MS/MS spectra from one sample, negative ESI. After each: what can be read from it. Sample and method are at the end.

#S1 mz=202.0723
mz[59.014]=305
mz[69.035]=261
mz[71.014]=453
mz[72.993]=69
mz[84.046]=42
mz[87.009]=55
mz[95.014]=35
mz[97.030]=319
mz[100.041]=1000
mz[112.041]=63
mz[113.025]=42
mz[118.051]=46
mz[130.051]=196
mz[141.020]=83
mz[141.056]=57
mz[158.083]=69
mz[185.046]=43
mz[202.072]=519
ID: Likely formula C8H13NO5 ([M-H]-, ion C8H12NO5-). Likely class: Carboxylic acids and derivatives. (p = 0.92). Energy setting: 27.5.
Chance of each structure for C8H13NO5 [M-H]-: 1-(3-carboxy-3-hydroxypropyl)azetidine-2-carboxylic acid, O=C(O)C(O)CCN1CCC1C(=O)O, p=22%; CC(C(=O)O)N1CC(O)CC1C(=O)O, p=13%; 1-(2-carboxyethyl)-4-hydroxypyrrolidine-2-carboxylic acid, O=C(O)CCN1CC(O)CC1C(=O)O, p=3%; something else, p=62%
Peaks: m/z 59.014 C2H3O2- (C6H9NO3 lost); m/z 69.035 C4H5O- (C4H7NO4 lost); m/z 71.014 C3H3O2- (C5H9NO3 lost); m/z 72.993 C2HO3- (C6H11NO2 lost); m/z 84.046 C4H6NO- (C4H6O4 lost); m/z 87.009 C3H3O3- (C5H9NO2 lost); m/z 97.030 C5H5O2- (C3H7NO3 lost); m/z 100.041 C4H6NO2- (C4H6O3 lost); m/z 112.041 C5H6NO2- (C3H6O3 lost); m/z 113.025 C5H5O3- (C3H7NO2 lost); m/z 118.051 C4H8NO3- (C4H4O2 lost); m/z 130.051 C5H8NO3- (C3H4O2 lost); m/z 141.020 C6H5O4- (C2H7NO lost); m/z 141.056 C7H9O3- (CH3NO2 lost); m/z 158.083 C7H12NO3- (CO2 lost); m/z 185.046 C8H9O5- (NH3 lost); m/z 202.072 precursor

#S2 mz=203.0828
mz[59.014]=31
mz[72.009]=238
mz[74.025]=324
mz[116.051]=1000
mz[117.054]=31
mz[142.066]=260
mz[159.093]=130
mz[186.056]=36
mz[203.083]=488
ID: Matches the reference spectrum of Tryptophan. Formula C11H12N2O2, ion [M-H]-, structure OC(=O)C(N)Cc1c[nH]c2ccccc12. Stereochemistry is not determined. Class: Organoheterocyclic compounds / Indoles and derivatives. Energy setting: 27.5.
Peaks: m/z 72.009 C2H2NO2- (C9H9N lost); m/z 74.025 C2H4NO2- glycinate; m/z 116.051 C8H6N- (*c1c[nH]c2ccccc12); m/z 142.066 C10H8N- (CH3NO2 lost); m/z 159.093 C10H11N2- (CO2 lost); m/z 186.056 C11H8NO2- (NH3 lost); m/z 203.083 precursor

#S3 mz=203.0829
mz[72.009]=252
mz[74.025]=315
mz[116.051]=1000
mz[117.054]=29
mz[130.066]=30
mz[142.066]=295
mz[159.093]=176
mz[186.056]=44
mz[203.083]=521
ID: Neutral formula C11H12N2O2 ([M-H]-); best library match Tryptophan, SMILES NC(Cc1c[nH]c2ccccc12)C(=O)O. Isomers are not excluded. Belongs to Organoheterocyclic compounds > Indoles and derivatives. Energy setting: 27.5.
Peaks: m/z 72.009 C2H2NO2- (C9H9N lost); m/z 74.025 C2H4NO2- glycinate; m/z 116.051 C8H6N- (*c1c[nH]c2ccccc12); m/z 130.066 C9H8N- (*Cc1c[nH]c2ccccc12); m/z 142.066 C10H8N- (CH3NO2 lost); m/z 159.093 C10H11N2- (CO2 lost); m/z 186.056 C11H8NO2- (NH3 lost); m/z 203.083 precursor

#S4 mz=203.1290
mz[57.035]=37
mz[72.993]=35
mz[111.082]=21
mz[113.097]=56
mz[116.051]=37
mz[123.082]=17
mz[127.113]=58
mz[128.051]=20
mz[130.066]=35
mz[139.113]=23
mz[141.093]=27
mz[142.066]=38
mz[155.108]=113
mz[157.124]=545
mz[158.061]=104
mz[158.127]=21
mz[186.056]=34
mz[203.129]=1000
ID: Ion formula C10H19O4-; adduct and structure open. (p = 1.00). Energy setting: 27.5.
Peaks: m/z 57.035 C3H5O- (C7H14O3 lost); m/z 72.993 C2HO3- (C8H18O lost); m/z 113.097 C7H13O- (C3H6O3 lost); m/z 127.113 C8H15O- (C2H4O3 lost); m/z 139.113 C9H15O- (CH2O2 + H2O lost); m/z 141.093 C8H13O2- (C2H6O2 lost); m/z 155.108 C9H15O2- (CH4O2 lost); m/z 157.124 C9H17O2- (CH2O2 lost); m/z 203.129 precursor

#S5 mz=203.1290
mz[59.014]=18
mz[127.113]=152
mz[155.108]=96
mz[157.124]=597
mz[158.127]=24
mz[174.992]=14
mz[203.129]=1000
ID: Ion formula C10H19O4-; adduct and structure open. (p = 1.00). Energy setting: 27.5.
Peaks: m/z 127.113 C8H15O- (C2H4O3 lost); m/z 155.108 C9H15O2- (CH4O2 lost); m/z 157.124 C9H17O2- (CH2O2 lost); m/z 203.129 precursor

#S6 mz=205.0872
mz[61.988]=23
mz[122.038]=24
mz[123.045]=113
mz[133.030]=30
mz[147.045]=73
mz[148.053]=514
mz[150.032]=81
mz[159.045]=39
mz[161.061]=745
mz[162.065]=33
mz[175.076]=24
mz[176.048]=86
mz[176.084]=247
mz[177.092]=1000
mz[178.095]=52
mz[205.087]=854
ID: Likely formula C12H14O3 ([M-H]-, ion C12H13O3-). (p = 0.98). Energy setting: 27.5.
Peaks: m/z 123.045 C7H7O2- (C5H6O lost); m/z 147.045 C9H7O2- (C3H6O lost); m/z 148.053 C9H8O2-•; m/z 161.061 C10H9O2- (C2H4O lost); m/z 176.084 C11H12O2-•; m/z 177.092 C11H13O2- (CO lost); m/z 205.087 precursor

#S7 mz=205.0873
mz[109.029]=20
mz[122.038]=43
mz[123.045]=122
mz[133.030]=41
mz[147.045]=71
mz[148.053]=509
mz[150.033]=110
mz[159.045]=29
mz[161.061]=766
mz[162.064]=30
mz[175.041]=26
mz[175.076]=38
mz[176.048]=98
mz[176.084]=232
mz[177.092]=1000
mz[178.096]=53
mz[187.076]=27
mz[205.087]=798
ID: Likely formula C12H14O3 ([M-H]-, ion C12H13O3-). (p = 0.98). Energy setting: 27.5.
Peaks: m/z 123.045 C7H7O2- (C5H6O lost); m/z 133.030 C8H5O2- (C4H8O lost); m/z 147.045 C9H7O2- (C3H6O lost); m/z 148.053 C9H8O2-•; m/z 150.033 C8H6O3-•; m/z 161.061 C10H9O2- (C2H4O lost); m/z 176.084 C11H12O2-•; m/z 177.092 C11H13O2- (CO lost); m/z 205.087 precursor

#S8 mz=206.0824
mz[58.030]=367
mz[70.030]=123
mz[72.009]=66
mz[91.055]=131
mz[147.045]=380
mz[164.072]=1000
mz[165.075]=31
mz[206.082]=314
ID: Level 2: N-acetylphenylalanine | C11H13NO3 | [M-H]- | CC(=O)NC(Cc1ccccc1)C(=O)O. Class: Organic acids and derivatives > Carboxylic acids and derivatives. Energy setting: 27.5.
Peaks: m/z 58.030 C2H4NO- (C9H8O2 lost); m/z 70.030 C3H4NO- (C8H8O2 lost); m/z 72.009 C2H2NO2- (C9H10O lost); m/z 91.055 C7H7- (*Cc1ccccc1); m/z 147.045 C9H7O2- (*C(Cc1ccccc1)C(=O)O); m/z 164.072 C9H10NO2- (C2H2O lost); m/z 206.082 precursor

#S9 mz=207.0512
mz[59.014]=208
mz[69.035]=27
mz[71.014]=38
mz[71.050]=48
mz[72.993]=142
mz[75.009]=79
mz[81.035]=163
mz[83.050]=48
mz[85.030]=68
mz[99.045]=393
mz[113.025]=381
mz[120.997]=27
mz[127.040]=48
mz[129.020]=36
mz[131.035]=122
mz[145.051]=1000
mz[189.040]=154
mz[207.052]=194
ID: Likely formula C7H12O7 ([M-H]-, ion C7H11O7-). Likely class: Hydroxy acids and derivatives. (p = 0.99). Energy setting: 27.5.
Chance of each structure for C7H12O7 [M-H]-: 2,3,4-trihydroxyheptanedioic acid, O=C(O)CCC(O)C(O)C(O)C(=O)O, p=31%; 2,3,6-trihydroxyheptanedioic acid, O=C(O)C(O)CCC(O)C(O)C(=O)O, p=22%; 1,2,2,3,3-pentahydroxycyclohexane-1-carboxylic acid, O=C(O)C1(O)CCCC(O)(O)C1(O)O, p=9%; 2,3,5-trihydroxyheptanedioic acid, O=C(O)CC(O)CC(O)C(O)C(=O)O, p=4%; something else, p=34%
Peaks: m/z 59.014 C2H3O2- (C5H8O5 lost); m/z 71.050 C4H7O- (C3H4O6 lost); m/z 72.993 C2HO3- (C5H10O4 lost); m/z 75.009 C2H3O3- (C5H8O4 lost); m/z 81.035 C5H5O- (C2H6O6 lost); m/z 83.050 C5H7O- (C2H4O6 lost); m/z 85.030 C4H5O2- (C3H6O5 lost); m/z 99.045 C5H7O2- (C2H4O5 lost); m/z 113.025 C5H5O3- (C2H6O4 lost); m/z 127.040 C6H7O3- (CH4O4 lost); m/z 131.035 C5H7O4- (C2H4O3 lost); m/z 145.051 C6H9O4- (CH2O3 lost); m/z 189.040 C7H9O6- (H2O lost); m/z 207.052 precursor

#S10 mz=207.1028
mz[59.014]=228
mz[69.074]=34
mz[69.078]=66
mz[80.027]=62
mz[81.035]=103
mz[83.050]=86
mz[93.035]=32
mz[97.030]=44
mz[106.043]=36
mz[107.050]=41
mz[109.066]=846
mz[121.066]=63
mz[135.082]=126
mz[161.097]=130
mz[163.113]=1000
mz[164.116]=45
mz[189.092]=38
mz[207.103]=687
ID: Ion formula C12H15O3-; adduct and structure open. (p = 1.00). Energy setting: 27.5.
Peaks: m/z 59.014 C2H3O2- (C10H12O lost); m/z 81.035 C5H5O- (C7H10O2 lost); m/z 83.050 C5H7O- (C7H8O2 lost); m/z 97.030 C5H5O2- (C7H10O lost); m/z 107.050 C7H7O- (C5H8O2 lost); m/z 109.066 C7H9O- (C5H6O2 lost); m/z 121.066 C8H9O- (C4H6O2 lost); m/z 135.082 C9H11O- (C3H4O2 lost); m/z 161.097 C11H13O- (CH2O2 lost); m/z 163.113 C11H15O- (CO2 lost); m/z 207.103 precursor

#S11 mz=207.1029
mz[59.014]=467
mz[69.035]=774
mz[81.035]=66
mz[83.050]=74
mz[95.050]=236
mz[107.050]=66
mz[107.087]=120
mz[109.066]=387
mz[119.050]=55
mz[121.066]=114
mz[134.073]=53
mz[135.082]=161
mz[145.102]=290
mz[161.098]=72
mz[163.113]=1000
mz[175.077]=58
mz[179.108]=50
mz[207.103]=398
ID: Ion formula C12H15O3-; adduct and structure open. (p = 1.00). Energy setting: 27.5.
Peaks: m/z 59.014 C2H3O2- (C10H12O lost); m/z 69.035 C4H5O- (C8H10O2 lost); m/z 81.035 C5H5O- (C7H10O2 lost); m/z 83.050 C5H7O- (C7H8O2 lost); m/z 95.050 C6H7O- (C6H8O2 lost); m/z 107.050 C7H7O- (C5H8O2 lost); m/z 107.087 C8H11- (C4H4O3 lost); m/z 109.066 C7H9O- (C5H6O2 lost); m/z 119.050 C8H7O- (C4H8O2 lost); m/z 121.066 C8H9O- (C4H6O2 lost); m/z 135.082 C9H11O- (C3H4O2 lost); m/z 145.102 C11H13- (CH2O3 lost); m/z 161.098 C11H13O- (CH2O2 lost); m/z 163.113 C11H15O- (CO2 lost); m/z 175.077 C11H11O2- (CH4O lost); m/z 179.108 C11H15O2- (CO lost); m/z 207.103 precursor

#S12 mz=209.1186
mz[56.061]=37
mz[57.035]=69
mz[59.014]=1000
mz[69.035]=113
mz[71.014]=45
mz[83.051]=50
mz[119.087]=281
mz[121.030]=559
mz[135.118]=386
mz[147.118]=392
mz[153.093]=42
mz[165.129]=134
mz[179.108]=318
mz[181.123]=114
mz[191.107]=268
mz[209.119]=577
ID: Ion formula C12H17O3-; adduct and structure open. (p = 1.00). Energy setting: 27.5.
Peaks: m/z 57.035 C3H5O- (C9H12O2 lost); m/z 59.014 C2H3O2- (C10H14O lost); m/z 69.035 C4H5O- (C8H12O2 lost); m/z 71.014 C3H3O2- (C9H14O lost); m/z 83.051 C5H7O- (C7H10O2 lost); m/z 119.087 C9H11- (C3H6O3 lost); m/z 121.030 C7H5O2- (C5H12O lost); m/z 135.118 C10H15- (C2H2O3 lost); m/z 147.118 C11H15- (CH2O3 lost); m/z 153.093 C9H13O2- (C3H4O lost); m/z 165.129 C11H17O- (CO2 lost); m/z 179.108 C11H15O2- (CH2O lost); m/z 181.123 C11H17O2- (CO lost); m/z 191.107 C12H15O2- (H2O lost); m/z 209.119 precursor

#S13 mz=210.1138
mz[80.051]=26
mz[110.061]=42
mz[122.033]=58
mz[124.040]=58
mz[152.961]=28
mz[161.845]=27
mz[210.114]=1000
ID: Likely formula C11H17NO3 ([M-H]-, ion C11H16NO3-). (p = 0.96). Energy setting: 27.5.
Chance of each structure for C11H17NO3 [M-H]-: Dioxethedrin, CCNC(C)C(O)c1ccc(O)c(O)c1, p=35%; something else, p=65%
Peaks: m/z 80.051 C5H6N- (C6H10O3 lost); m/z 110.061 C6H8NO- (C5H8O2 lost); m/z 124.040 C6H6NO2- (C5H10O lost); m/z 210.114 precursor

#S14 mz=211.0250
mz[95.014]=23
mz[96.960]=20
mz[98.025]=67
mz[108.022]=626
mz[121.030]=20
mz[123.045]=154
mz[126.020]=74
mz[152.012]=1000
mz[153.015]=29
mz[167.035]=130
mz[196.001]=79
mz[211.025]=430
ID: Likely formula C9H8O6 ([M-H]-, ion C9H7O6-). (p = 0.98). Energy setting: 27.5.
Chance of each structure for C9H8O6 [M-H]-: 5-Carboxyvanillic acid, COc1cc(C(=O)O)cc(C(=O)O)c1O, p=25%; something else, p=75%
Peaks: m/z 108.022 C6H4O2-•; m/z 123.045 C7H7O2- (C2O4 lost); m/z 152.012 C7H4O4-•; m/z 167.035 C8H7O4- (CO2 lost); m/z 211.025 precursor

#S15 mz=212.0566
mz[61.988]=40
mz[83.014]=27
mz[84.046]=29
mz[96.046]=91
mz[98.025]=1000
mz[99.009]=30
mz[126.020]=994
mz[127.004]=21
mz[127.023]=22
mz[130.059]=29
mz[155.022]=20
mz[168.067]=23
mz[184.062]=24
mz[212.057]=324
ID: Likely formula C9H11NO5 ([M-H]-, ion C9H10NO5-). (p = 0.86). Energy setting: 27.5.
Peaks: m/z 96.046 C5H6NO- (C4H4O4 lost); m/z 98.025 C4H4NO2- (C5H6O3 lost); m/z 126.020 C5H4NO3- (C4H6O2 lost); m/z 212.057 precursor

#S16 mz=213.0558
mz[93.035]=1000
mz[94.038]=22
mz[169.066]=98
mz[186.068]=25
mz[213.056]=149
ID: Likely formula C13H10O3 ([M-H]-, ion C13H9O3-). (p = 1.00). Energy setting: 27.5.
Chance of each structure for C13H10O3 [M-H]-: Phenyl salicylate, O=C(Oc1ccccc1)c1ccccc1O, p=30%; 3-Phenoxybenzoic acid, O=C(O)c1cccc(Oc2ccccc2)c1, p=10%; Diphenyl carbonate, O=C(Oc1ccccc1)Oc1ccccc1, p=6%; 4-phenoxybenzoic acid, O=C(O)c1ccc(Oc2ccccc2)cc1, p=4%; something else, p=50%
Peaks: m/z 93.035 C6H5O- (C7H4O2 lost); m/z 169.066 C12H9O- (CO2 lost); m/z 213.056 precursor

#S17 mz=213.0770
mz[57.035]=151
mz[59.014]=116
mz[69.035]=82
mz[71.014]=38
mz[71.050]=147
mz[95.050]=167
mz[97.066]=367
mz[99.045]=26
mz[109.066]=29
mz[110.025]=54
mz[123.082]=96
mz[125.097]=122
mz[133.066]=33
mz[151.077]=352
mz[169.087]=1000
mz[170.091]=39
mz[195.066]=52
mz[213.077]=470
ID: Likely formula C10H14O5 ([M-H]-, ion C10H13O5-). (p = 0.95). Energy setting: 27.5.
Peaks: m/z 57.035 C3H5O- (C7H8O4 lost); m/z 59.014 C2H3O2- (C8H10O3 lost); m/z 69.035 C4H5O- (C6H8O4 lost); m/z 71.050 C4H7O- (C6H6O4 lost); m/z 95.050 C6H7O- (C4H6O4 lost); m/z 97.066 C6H9O- (C4H4O4 lost); m/z 123.082 C8H11O- (C2H2O4 lost); m/z 125.097 C8H13O- (C2O4 lost); m/z 151.077 C9H11O2- (CH2O3 lost); m/z 169.087 C9H13O3- (CO2 lost); m/z 195.066 C10H11O4- (H2O lost); m/z 213.077 precursor

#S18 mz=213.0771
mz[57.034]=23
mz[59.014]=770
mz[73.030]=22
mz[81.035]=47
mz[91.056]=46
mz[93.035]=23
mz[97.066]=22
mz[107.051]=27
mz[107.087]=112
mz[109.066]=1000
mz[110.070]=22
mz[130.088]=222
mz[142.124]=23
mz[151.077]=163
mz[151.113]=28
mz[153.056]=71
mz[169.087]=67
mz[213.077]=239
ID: Ion formula C10H13O5-; adduct and structure open. (p = 1.00). Energy setting: 27.5.
Peaks: m/z 59.014 C2H3O2- (C8H10O3 lost); m/z 81.035 C5H5O- (C5H8O4 lost); m/z 91.056 C7H7- (C3H6O5 lost); m/z 107.087 C8H11- (C2H2O5 lost); m/z 109.066 C7H9O- (C3H4O4 lost); m/z 151.077 C9H11O2- (CH2O3 lost); m/z 153.056 C8H9O3- (C2H4O2 lost); m/z 169.087 C9H13O3- (CO2 lost); m/z 213.077 precursor

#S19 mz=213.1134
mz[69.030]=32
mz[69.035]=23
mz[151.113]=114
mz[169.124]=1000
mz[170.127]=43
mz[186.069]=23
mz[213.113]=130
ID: Likely formula C11H18O4 ([M-H]-, ion C11H17O4-). (p = 1.00). Energy setting: 27.5.
Peaks: m/z 151.113 C10H15O- (CH2O3 lost); m/z 169.124 C10H17O2- (CO2 lost); m/z 213.113 precursor

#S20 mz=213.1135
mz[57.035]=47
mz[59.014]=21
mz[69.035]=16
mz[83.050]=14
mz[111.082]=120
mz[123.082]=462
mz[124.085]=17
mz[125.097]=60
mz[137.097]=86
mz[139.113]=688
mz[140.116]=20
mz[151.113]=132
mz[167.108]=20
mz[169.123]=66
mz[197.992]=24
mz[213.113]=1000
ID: Likely formula C11H18O4 ([M-H]-, ion C11H17O4-). (p = 0.99). Energy setting: 27.5.
Peaks: m/z 57.035 C3H5O- (C8H12O3 lost); m/z 111.082 C7H11O- (C4H6O3 lost); m/z 123.082 C8H11O- (C3H6O3 lost); m/z 125.097 C8H13O- (C3H4O3 lost); m/z 137.097 C9H13O- (C2H4O3 lost); m/z 139.113 C9H15O- (C2H2O3 lost); m/z 151.113 C10H15O- (CH2O3 lost); m/z 169.123 C10H17O2- (CO2 lost); m/z 213.113 precursor

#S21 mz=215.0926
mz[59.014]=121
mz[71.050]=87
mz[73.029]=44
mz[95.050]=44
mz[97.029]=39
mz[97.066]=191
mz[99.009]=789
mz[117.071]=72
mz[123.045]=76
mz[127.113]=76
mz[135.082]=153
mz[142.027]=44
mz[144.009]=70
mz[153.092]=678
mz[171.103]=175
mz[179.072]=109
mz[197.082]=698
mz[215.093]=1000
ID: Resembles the [M-H]- spectrum of 4-Oxododecanedioic acid (O=C(O)CCCCCCCC(=O)CCC(=O)O, m/z 243.1238); the precursor differs by -C2H4. Formula C10H16O5, [M-H]-. Reads as C2H4 fewer (chain two carbons shorter). Treat the relationship as a lead only. Energy setting: 27.5.
Peaks: m/z 59.014 C2H3O2- (C8H12O3 lost); m/z 71.050 C4H7O- (C6H8O4 lost); m/z 95.050 C6H7O- (C4H8O4 lost); m/z 97.029 C5H5O2- (C5H10O3 lost); m/z 97.066 C6H9O- (C4H6O4 lost); m/z 99.009 C4H3O3- (C6H12O2 lost); m/z 127.113 C8H15O- (C2O4 lost); m/z 135.082 C9H11O- (CH4O4 lost); m/z 153.092 C9H13O2- (CH2O3 lost); m/z 171.103 C9H15O3- (CO2 lost); m/z 179.072 C10H11O3- (2 H2O lost); m/z 197.082 C10H13O4- (H2O lost); m/z 215.093 precursor

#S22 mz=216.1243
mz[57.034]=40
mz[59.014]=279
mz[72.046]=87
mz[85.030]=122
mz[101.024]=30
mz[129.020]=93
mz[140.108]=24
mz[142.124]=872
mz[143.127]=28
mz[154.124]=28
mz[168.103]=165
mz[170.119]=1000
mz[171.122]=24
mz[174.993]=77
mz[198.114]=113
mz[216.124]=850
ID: Ion formula C10H18NO4-; adduct and structure open. (p = 1.00). Energy setting: 27.5.
Peaks: m/z 57.034 C3H5O- (C7H13NO3 lost); m/z 59.014 C2H3O2- (C8H15NO2 lost); m/z 72.046 C3H6NO- (C7H12O3 lost); m/z 85.030 C4H5O2- (C6H13NO2 lost); m/z 129.020 C5H5O4- (C5H13N lost); m/z 142.124 C8H16NO- (C2H2O3 lost); m/z 168.103 C9H14NO2- (CH4O2 lost); m/z 170.119 C9H16NO2- (CH2O2 lost); m/z 198.114 C10H16NO3- (H2O lost); m/z 216.124 precursor

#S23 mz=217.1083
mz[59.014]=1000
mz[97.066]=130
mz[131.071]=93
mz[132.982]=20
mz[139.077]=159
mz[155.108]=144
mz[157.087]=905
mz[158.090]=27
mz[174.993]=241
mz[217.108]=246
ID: Ion formula C10H17O5-; adduct and structure open. (p = 1.00). Energy setting: 27.5.
Peaks: m/z 59.014 C2H3O2- (C8H14O3 lost); m/z 97.066 C6H9O- (C4H8O4 lost); m/z 131.071 C6H11O3- (C4H6O2 lost); m/z 139.077 C8H11O2- (C2H6O3 lost); m/z 155.108 C9H15O2- (CH2O3 lost); m/z 157.087 C8H13O3- (C2H4O2 lost); m/z 217.108 precursor

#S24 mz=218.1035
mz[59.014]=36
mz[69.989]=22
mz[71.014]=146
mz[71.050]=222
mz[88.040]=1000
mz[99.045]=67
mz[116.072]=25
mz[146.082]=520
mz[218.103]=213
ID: C9H17NO5, seen as [M-H]-. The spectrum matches pantothenic acid, CC(C)(CO)C(O)C(=O)NCCC(=O)O (MSI level 2). Compound class: Organic oxygen compounds / Organooxygen compounds. Energy setting: 27.5.
Peaks: m/z 59.014 C2H3O2- acetate or sugar cross-ring ion; m/z 71.014 C3H3O2- (C6H13NO3 lost); m/z 71.050 C4H7O- (*C(C)(C)CO); m/z 88.040 C3H6NO2- (C6H10O3 lost); m/z 99.045 C5H7O2- (C4H9NO3 lost); m/z 116.072 C5H10NO2- (C4H6O3 lost); m/z 146.082 C6H12NO3- (*NC(=O)C(O)C(C)(C)CO); m/z 218.103 precursor

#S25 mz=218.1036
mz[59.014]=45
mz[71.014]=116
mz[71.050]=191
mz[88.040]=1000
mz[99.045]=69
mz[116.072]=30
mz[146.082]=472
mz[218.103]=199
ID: Level 2: pantothenic acid | C9H17NO5 | [M-H]- | CC(C)(CO)C(O)C(=O)NCCC(=O)O Regioisomers cannot be ruled out by MS2. Energy setting: 27.5.
Peaks: m/z 59.014 C2H3O2- acetate or sugar cross-ring ion; m/z 71.014 C3H3O2- (C6H13NO3 lost); m/z 71.050 C4H7O- (*C(C)(C)CO); m/z 88.040 C3H6NO2- (C6H10O3 lost); m/z 99.045 C5H7O2- (C4H9NO3 lost); m/z 116.072 C5H10NO2- (C4H6O3 lost); m/z 146.082 C6H12NO3- (*NC(=O)C(O)C(C)(C)CO); m/z 218.103 precursor

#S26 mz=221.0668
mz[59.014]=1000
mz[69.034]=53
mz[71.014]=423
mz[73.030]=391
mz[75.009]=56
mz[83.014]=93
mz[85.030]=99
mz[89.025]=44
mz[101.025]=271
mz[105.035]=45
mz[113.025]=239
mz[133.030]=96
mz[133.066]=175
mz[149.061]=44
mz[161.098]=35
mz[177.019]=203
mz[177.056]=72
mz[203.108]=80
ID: Likely formula C8H14O7 ([M-H]-, ion C8H13O7-). (p = 0.94). Energy setting: 27.5.
Chance of each structure for C8H14O7 [M-H]-: CC(=O)OC(C(=O)CO)C(O)C(O)CO (in silico), p=11%; [(3S,4R,5R)-3,4,5,6-tetrahydroxy-2-oxohexyl] acetate, CC(=O)OCC(=O)C(O)C(O)C(O)CO, p=3%; something else, p=86%
Peaks: m/z 59.014 C2H3O2- (C6H10O5 lost); m/z 69.034 C4H5O- (C4H8O6 lost); m/z 71.014 C3H3O2- (C5H10O5 lost); m/z 73.030 C3H5O2- (C5H8O5 lost); m/z 75.009 C2H3O3- (C6H10O4 lost); m/z 83.014 C4H3O2- (C4H10O5 lost); m/z 85.030 C4H5O2- (C4H8O5 lost); m/z 89.025 C3H5O3- (C5H8O4 lost); m/z 101.025 C4H5O3- (C4H8O4 lost); m/z 105.035 C7H5O- (CH8O6 lost); m/z 113.025 C5H5O3- (C3H8O4 lost)

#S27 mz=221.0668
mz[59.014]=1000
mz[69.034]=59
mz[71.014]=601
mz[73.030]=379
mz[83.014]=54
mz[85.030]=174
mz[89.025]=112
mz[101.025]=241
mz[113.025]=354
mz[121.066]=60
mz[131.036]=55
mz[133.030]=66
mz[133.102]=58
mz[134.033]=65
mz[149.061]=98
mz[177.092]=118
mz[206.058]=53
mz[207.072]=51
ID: Likely formula C8H14O7 ([M-H]-, ion C8H13O7-). (p = 0.95). Energy setting: 27.5.
Chance of each structure for C8H14O7 [M-H]-: CC(=O)OC(C(=O)CO)C(O)C(O)CO (in silico), p=11%; [(3S,4R,5R)-3,4,5,6-tetrahydroxy-2-oxohexyl] acetate, CC(=O)OCC(=O)C(O)C(O)C(O)CO, p=3%; something else, p=86%
Peaks: m/z 59.014 C2H3O2- (C6H10O5 lost); m/z 69.034 C4H5O- (C4H8O6 lost); m/z 71.014 C3H3O2- (C5H10O5 lost); m/z 73.030 C3H5O2- (C5H8O5 lost); m/z 83.014 C4H3O2- (C4H10O5 lost); m/z 85.030 C4H5O2- (C4H8O5 lost); m/z 89.025 C3H5O3- (C5H8O4 lost); m/z 101.025 C4H5O3- (C4H8O4 lost); m/z 113.025 C5H5O3- (C3H8O4 lost); m/z 131.036 C5H7O4- (C3H6O3 lost)

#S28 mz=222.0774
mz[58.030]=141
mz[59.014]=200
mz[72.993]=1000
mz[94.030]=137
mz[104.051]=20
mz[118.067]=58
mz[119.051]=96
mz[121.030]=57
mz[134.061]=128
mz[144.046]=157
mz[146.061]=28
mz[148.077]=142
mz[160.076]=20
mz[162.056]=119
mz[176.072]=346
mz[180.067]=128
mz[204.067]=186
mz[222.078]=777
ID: Ion formula C11H12NO4-; adduct and structure open. (p = 1.00). Energy setting: 27.5.
Peaks: m/z 58.030 C2H4NO- (C9H8O3 lost); m/z 59.014 C2H3O2- (C9H9NO2 lost); m/z 72.993 C2HO3- (C9H11NO lost); m/z 94.030 C5H4NO- (C6H8O3 lost); m/z 118.067 C8H8N- (C3H4O4 lost); m/z 119.051 C8H7O- (C3H5NO3 lost); m/z 121.030 C7H5O2- (C4H7NO2 lost); m/z 134.061 C8H8NO- (C3H4O3 lost); m/z 144.046 C9H6NO- (C2H6O3 lost); m/z 148.077 C9H10NO- (C2H2O3 lost); m/z 162.056 C9H8NO2- (C2H4O2 lost); m/z 176.072 C10H10NO2- (CH2O2 lost); m/z 180.067 C9H10NO3- (C2H2O lost); m/z 204.067 C11H10NO3- (H2O lost); m/z 222.078 precursor

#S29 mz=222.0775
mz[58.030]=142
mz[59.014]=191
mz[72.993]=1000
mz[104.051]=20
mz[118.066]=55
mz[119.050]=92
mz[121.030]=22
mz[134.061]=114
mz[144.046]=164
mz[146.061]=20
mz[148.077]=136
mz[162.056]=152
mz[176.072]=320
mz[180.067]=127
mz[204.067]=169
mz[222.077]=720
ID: Ion formula C11H12NO4-; adduct and structure open. Likely class: Benzene and substituted derivatives. (p = 1.00). Energy setting: 27.5.
Peaks: m/z 58.030 C2H4NO- (C9H8O3 lost); m/z 59.014 C2H3O2- (C9H9NO2 lost); m/z 72.993 C2HO3- (C9H11NO lost); m/z 118.066 C8H8N- (C3H4O4 lost); m/z 119.050 C8H7O- (C3H5NO3 lost); m/z 134.061 C8H8NO- (C3H4O3 lost); m/z 144.046 C9H6NO- (C2H6O3 lost); m/z 148.077 C9H10NO- (C2H2O3 lost); m/z 162.056 C9H8NO2- (C2H4O2 lost); m/z 176.072 C10H10NO2- (CH2O2 lost); m/z 180.067 C9H10NO3- (C2H2O lost); m/z 204.067 C11H10NO3- (H2O lost); m/z 222.077 precursor

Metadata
Study organism: Lygodium japonicum
Acquired on: Q Exactive
Study: Reference metabolome of Lygodium japonicum, several tissues, redundant spectra removed
